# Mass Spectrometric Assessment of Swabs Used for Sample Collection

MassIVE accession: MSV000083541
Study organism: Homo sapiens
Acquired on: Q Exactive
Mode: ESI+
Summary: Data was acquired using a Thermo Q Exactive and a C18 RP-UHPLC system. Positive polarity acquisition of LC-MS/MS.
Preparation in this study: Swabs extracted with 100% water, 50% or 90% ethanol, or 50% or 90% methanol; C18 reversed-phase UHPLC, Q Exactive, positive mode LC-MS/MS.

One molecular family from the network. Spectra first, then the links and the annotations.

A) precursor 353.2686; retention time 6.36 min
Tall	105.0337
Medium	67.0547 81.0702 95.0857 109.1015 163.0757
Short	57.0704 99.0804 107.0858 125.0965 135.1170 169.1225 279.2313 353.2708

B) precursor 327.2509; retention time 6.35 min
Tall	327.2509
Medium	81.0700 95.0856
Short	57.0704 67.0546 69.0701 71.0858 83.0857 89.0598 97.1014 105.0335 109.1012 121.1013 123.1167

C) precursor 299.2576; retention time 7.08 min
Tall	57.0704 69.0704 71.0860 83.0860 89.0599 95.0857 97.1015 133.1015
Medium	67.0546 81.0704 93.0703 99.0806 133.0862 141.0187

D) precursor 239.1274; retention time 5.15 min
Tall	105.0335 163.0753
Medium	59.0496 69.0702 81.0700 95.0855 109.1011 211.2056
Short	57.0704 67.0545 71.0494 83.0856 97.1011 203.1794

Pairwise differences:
B - C: 27.9933 (+CO)
B - D: 88.1235 (+C6H16)
A - D: 114.1411 (+C8H18)

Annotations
B: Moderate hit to Nephromopsic acid, CCCCCCCCCCCCCC1OC(=O)C(C)C1C(=O)O; C19H34O4 as [M+H]+. The formula is firmer than the structure. The spectrum does not separate it from Avocadyne Acetate.
C: Composition C18H35O3+; not identified further.
D: C13H19O4+; most likely C13H18O4 as [M+H]+. No structure assigned. Likely class: Benzene and substituted derivatives.
A: Peaks explained: 163.0757 C10H11O2+, 109.1015 C8H13+, 105.0337 C7H5O+, 95.0857 C7H11+, 81.0702 C6H9+, 67.0547 C5H7+. C21H37O4+; most likely C21H36O4 as [M+H]+. No structure assigned. Estimated probability 0.76.
